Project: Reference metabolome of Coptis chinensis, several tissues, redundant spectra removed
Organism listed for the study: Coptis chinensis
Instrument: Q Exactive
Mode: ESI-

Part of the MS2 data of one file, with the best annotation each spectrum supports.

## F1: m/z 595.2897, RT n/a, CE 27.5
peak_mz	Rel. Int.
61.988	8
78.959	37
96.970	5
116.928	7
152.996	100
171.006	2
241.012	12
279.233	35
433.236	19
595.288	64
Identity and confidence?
Fragments are those of a lysophosphatidylinositol. Mass fits LPI 18:2, C27H49O12P, as [M-H]-.
Peak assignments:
  78.959: O3P-
  96.970: H2O4P-
  152.996: C3H6O5P-
  241.012: C6H10O8P-
  279.233: C18H31O2-
  433.236: C21H38O7P-
  595.288: precursor

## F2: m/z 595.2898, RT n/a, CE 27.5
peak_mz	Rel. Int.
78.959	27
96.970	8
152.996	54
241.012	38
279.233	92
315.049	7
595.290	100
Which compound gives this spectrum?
[M-H]- of LPI 18:2, C27H49O12P (rule-based lipid annotation).
Peak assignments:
  78.959: O3P-
  96.970: H2O4P-
  152.996: C3H6O5P-
  241.012: C6H10O8P-
  279.233: C18H31O2-
  315.049: C9H16O10P-
  595.290: precursor

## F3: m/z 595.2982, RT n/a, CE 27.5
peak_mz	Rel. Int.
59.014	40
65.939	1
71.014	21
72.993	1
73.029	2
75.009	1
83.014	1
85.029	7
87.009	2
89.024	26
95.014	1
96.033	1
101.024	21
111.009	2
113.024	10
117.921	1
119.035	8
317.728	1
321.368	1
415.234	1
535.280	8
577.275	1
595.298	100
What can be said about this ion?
Ion formula C27H47O14-; adduct and structure open.
Peak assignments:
  59.014: C2H3O2-
  71.014: C3H3O2-
  73.029: C3H5O2-
  85.029: C4H5O2-
  87.009: C3H3O3-
  89.024: C3H5O3-
  101.024: C4H5O3-
  111.009: C5H3O3-
  113.024: C5H5O3-
  119.035: C4H7O4-
  595.298: precursor

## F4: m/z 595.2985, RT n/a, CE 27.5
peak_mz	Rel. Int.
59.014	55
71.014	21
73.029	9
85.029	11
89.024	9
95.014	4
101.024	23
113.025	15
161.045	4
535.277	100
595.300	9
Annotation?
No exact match. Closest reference: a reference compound, CC(O)C=CC1C(C)C(OC2OC(CO)C(O)C(O)C2O)C(O)CC1(C)C ([M+CH3COO]- 449.2392), shifted by +146.0579 (+C6H10O4). That gives C25H44O12 ([M+CH3COO]-). The scaffold is a hypothesis.
Peak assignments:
  59.014: C2H3O2-
  71.014: C3H3O2-
  73.029: C3H5O2-
  85.029: C4H5O2-
  89.024: C3H5O3-
  101.024: C4H5O3-
  113.025: C5H5O3-
  161.045: C6H9O5-
  535.277: C25H43O12- loss of C2H4O2
  595.300: precursor

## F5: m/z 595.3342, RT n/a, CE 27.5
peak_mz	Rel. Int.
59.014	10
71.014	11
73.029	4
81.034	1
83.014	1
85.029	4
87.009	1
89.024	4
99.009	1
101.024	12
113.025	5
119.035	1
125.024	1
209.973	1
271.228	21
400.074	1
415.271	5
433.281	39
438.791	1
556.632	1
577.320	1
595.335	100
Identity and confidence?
C28H51O13-; most likely C28H52O13 as [M-H]-. No structure assigned.
Candidates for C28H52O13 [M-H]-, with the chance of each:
  O=C(O)CCCCCCCCCCCCCCCOC1OC(CO)C(O)C(O)C1OC1OC(CO)C(O)C(O)C1O, p=0.35
  O=C(O)CCCCCCCCCCCCCCCOC1OC(CO)C(OC2OC(CO)C(O)C(O)C2O)C(O)C1O, p=0.06
  CC(CCCCCCCCCCCCCC(=O)O)OC1OC(CO)C(O)C(O)C1OC1OC(CO)C(O)C(O)C1O, p=0.03
  none of these, p=0.56
Peak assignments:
  59.014: C2H3O2-
  71.014: C3H3O2-
  73.029: C3H5O2-
  85.029: C4H5O2-
  89.024: C3H5O3-
  101.024: C4H5O3-
  113.025: C5H5O3-
  271.228: C16H31O3-
  415.271: C22H39O7-
  433.281: C22H41O8-
  595.335: precursor

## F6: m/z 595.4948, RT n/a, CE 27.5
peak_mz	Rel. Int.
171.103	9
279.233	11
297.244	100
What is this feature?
Ion formula C36H67O6-; adduct and structure open.
Peak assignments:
  171.103: C9H15O3-
  279.233: C18H31O2-
  297.244: C18H33O3-

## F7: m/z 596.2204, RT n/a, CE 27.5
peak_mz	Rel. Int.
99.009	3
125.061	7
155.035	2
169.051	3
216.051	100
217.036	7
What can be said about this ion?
The ion is best explained as C24H38NO16-.
Peak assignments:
  125.061: C7H9O2-
  216.051: C8H10NO6-
  217.036: C8H9O7-

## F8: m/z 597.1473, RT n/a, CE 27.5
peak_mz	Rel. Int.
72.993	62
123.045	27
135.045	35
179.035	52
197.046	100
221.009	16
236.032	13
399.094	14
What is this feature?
Best ion formula, uncertain: C26H29O16-.
Peak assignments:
  72.993: C2HO3-
  123.045: C7H7O2-
  135.045: C8H7O2-
  179.035: C9H7O4-
  197.046: C9H9O5-
  236.032: C11H8O6-•
  399.094: C17H19O11-

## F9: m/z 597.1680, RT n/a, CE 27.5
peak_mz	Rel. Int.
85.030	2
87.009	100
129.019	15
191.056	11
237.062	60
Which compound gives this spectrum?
The ion is best explained as C23H33O18-.
Peak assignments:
  87.009: C3H3O3-
  129.019: C5H5O4-
  191.056: C7H11O6-
  237.062: C8H13O8-

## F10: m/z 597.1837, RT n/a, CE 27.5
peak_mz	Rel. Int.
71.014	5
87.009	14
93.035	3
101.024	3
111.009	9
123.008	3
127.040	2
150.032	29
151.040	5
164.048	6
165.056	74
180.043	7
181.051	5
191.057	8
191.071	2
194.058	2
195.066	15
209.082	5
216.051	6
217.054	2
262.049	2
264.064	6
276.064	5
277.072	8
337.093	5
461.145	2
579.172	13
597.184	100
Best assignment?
Ion formula C27H33O15-; adduct and structure open.
Peak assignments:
  71.014: C3H3O2-
  87.009: C3H3O3-
  111.009: C5H3O3-
  150.032: C8H6O3-•
  151.040: C8H7O3-
  165.056: C9H9O3-
  181.051: C9H9O4-
  191.057: C7H11O6-
  195.066: C10H11O4-
  209.082: C11H13O4-
  277.072: C14H13O6-
  337.093: C16H17O8-
  579.172: C27H31O14- loss of H2O
  597.184: precursor

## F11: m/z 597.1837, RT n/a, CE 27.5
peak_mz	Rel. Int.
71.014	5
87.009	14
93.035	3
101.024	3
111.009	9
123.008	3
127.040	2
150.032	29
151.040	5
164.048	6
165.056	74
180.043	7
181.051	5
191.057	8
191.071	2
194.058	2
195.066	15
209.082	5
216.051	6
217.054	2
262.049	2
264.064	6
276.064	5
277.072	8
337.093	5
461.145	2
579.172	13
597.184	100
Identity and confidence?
Ion formula C27H33O15-; adduct and structure open.
Peak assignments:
  71.014: C3H3O2-
  87.009: C3H3O3-
  111.009: C5H3O3-
  150.032: C8H6O3-•
  151.040: C8H7O3-
  165.056: C9H9O3-
  181.051: C9H9O4-
  191.057: C7H11O6-
  195.066: C10H11O4-
  209.082: C11H13O4-
  277.072: C14H13O6-
  337.093: C16H17O8-
  579.172: C27H31O14- loss of H2O
  597.184: precursor

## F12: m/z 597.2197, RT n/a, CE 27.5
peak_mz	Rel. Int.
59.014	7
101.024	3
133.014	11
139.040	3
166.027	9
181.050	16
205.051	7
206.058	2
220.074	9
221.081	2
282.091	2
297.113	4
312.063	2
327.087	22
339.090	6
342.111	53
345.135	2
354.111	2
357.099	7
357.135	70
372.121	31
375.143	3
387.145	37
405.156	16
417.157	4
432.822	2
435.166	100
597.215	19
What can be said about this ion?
C28H37O14-; most likely C28H38O14 as [M-H]-. No structure assigned. Class: Lignan glycosides.
Candidates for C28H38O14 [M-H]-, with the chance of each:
  COc1cc(C2OC(c3cc(OC)c(OC4OC(CO)C(O)C(O)C4O)c(OC)c3)C(CO)C2CO)cc(OC)c1O, p=0.12
  COc1cc(C2OCC(C(O)c3cc(OC)c(OC4OC(CO)C(O)C(O)C4O)c(OC)c3)C2CO)cc(OC)c1O (in silico), p=0.08
  COc1cc(C(O)C2COC(c3cc(OC)c(OC4OC(CO)C(O)C(O)C4O)c(OC)c3)C2CO)cc(OC)c1O (in silico), p=0.04
  none of these, p=0.76
Peak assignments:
  59.014: C2H3O2-
  133.014: C4H5O5-
  181.050: C9H9O4-
  205.051: C11H9O4-
  327.087: C18H15O6-
  342.111: C19H18O6-•
  357.099: C19H17O7-
  357.135: C20H21O6-
  372.121: C20H20O7-•
  387.145: C21H23O7-
  405.156: C21H25O8-
  417.157: C22H25O8-
  435.166: C22H27O9-
  597.215: precursor

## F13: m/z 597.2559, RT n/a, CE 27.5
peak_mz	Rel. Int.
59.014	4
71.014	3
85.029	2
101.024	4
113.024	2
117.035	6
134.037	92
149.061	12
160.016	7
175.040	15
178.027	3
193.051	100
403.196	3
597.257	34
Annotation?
C29H41O13-; most likely C29H42O13 as [M-H]-. No structure assigned.
Peak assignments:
  59.014: C2H3O2-
  117.035: C8H5O-
  134.037: C8H6O2-•
  149.061: C9H9O2-
  175.040: C10H7O3-
  193.051: C10H9O4-
  597.257: precursor

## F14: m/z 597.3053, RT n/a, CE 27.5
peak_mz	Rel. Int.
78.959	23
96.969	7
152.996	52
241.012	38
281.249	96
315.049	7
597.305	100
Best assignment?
Fragments are those of a lysophosphatidylinositol. Mass fits LPI 18:1, C27H51O12P, as [M-H]-.
Peak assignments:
  78.959: O3P-
  96.969: H2O4P-
  152.996: C3H6O5P-
  241.012: C6H10O8P-
  281.249: C18H33O2-
  315.049: C9H16O10P-
  597.305: precursor

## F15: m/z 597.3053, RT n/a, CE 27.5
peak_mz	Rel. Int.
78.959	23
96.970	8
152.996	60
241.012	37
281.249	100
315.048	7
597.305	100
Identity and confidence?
lysophosphatidylinositol; LPI 18:1; C27H51O12P; [M-H]-.
Peak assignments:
  78.959: O3P-
  96.970: H2O4P-
  152.996: C3H6O5P-
  241.012: C6H10O8P-
  281.249: C18H33O2-
  315.048: C9H16O10P-
  597.305: precursor

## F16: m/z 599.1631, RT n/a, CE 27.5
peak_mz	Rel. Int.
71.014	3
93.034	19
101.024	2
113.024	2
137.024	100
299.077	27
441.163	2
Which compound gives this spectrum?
Ion formula C26H31O16-; adduct and structure open.
Peak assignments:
  93.034: C6H5O-
  137.024: C7H5O3-
  299.077: C13H15O8-

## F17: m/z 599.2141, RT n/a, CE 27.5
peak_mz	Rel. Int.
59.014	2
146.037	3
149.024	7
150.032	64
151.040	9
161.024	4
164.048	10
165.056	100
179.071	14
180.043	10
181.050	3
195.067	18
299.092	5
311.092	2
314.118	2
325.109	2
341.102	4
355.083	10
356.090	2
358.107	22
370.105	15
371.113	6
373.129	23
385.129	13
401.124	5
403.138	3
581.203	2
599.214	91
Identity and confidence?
C31H35O12-; most likely C31H36O12 as [M-H]-. No structure assigned.
Peak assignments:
  149.024: C8H5O3-
  150.032: C8H6O3-•
  151.040: C8H7O3-
  161.024: C9H5O3-
  165.056: C9H9O3-
  179.071: C10H11O3-
  180.043: C9H8O4-•
  195.067: C10H11O4-
  299.092: C17H15O5-
  355.083: C19H15O7-
  358.107: C19H18O7-•
  370.105: C20H18O7-•
  371.113: C20H19O7-
  373.129: C20H21O7-
  385.129: C21H21O7-
  401.124: C21H21O8-
  599.214: precursor

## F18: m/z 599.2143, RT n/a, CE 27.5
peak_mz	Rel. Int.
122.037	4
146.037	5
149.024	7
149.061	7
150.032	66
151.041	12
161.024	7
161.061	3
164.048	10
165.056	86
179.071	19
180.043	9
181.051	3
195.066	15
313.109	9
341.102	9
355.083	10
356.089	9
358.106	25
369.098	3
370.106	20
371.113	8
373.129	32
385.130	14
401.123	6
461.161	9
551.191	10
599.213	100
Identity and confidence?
C31H35O12-; most likely C31H36O12 as [M-H]-. No structure assigned.
Peak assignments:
  149.024: C8H5O3-
  149.061: C9H9O2-
  150.032: C8H6O3-•
  151.041: C8H7O3-
  161.024: C9H5O3-
  164.048: C9H8O3-•
  165.056: C9H9O3-
  179.071: C10H11O3-
  180.043: C9H8O4-•
  195.066: C10H11O4-
  313.109: C18H17O5-
  341.102: C19H17O6-
  355.083: C19H15O7-
  356.089: C19H16O7-•
  358.106: C19H18O7-•
  370.106: C20H18O7-•
  371.113: C20H19O7-
  373.129: C20H21O7-
  385.130: C21H21O7-
  401.123: C21H21O8-
  461.161: C27H25O7-
  551.191: C30H31O10- loss of CH4O2
  599.213: precursor

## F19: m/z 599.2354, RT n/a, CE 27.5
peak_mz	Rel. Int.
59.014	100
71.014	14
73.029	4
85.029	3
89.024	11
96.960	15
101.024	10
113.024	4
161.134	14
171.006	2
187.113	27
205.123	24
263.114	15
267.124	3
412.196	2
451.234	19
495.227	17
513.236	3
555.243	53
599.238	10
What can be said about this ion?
C28H39O14-; most likely C28H40O14 as [M-H]-. No structure assigned.
Peak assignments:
  59.014: C2H3O2-
  71.014: C3H3O2-
  89.024: C3H5O3-
  101.024: C4H5O3-
  113.024: C5H5O3-
  161.134: C12H17-
  187.113: C13H15O-
  205.123: C13H17O2-
  263.114: C11H19O7-
  451.234: C24H35O8-
  555.243: C27H39O12- loss of CO2
  599.238: precursor

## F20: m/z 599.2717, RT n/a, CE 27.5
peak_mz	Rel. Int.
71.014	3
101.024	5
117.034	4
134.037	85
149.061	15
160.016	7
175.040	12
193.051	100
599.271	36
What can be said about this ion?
C29H43O13-; most likely C29H44O13 as [M-H]-. No structure assigned.
Peak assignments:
  101.024: C4H5O3-
  117.034: C8H5O-
  134.037: C8H6O2-•
  149.061: C9H9O2-
  175.040: C10H7O3-
  193.051: C10H9O4-
  599.271: precursor

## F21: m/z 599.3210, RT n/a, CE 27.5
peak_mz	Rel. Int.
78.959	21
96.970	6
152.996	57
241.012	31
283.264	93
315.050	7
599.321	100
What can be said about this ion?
[M-H]- of LPI 18:0, C27H53O12P (rule-based lipid annotation).
Peak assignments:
  78.959: O3P-
  96.970: H2O4P-
  152.996: C3H6O5P-
  241.012: C6H10O8P-
  283.264: C18H35O2-
  315.050: C9H16O10P-
  599.321: precursor

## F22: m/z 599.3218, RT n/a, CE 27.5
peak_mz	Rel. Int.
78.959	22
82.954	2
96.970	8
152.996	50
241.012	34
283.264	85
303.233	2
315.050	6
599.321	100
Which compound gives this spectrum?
Fragments are those of a lysophosphatidylinositol. Mass fits LPI 18:0, C27H53O12P, as [M-H]-.
Peak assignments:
  78.959: O3P-
  96.970: H2O4P-
  152.996: C3H6O5P-
  241.012: C6H10O8P-
  283.264: C18H35O2-
  599.321: precursor
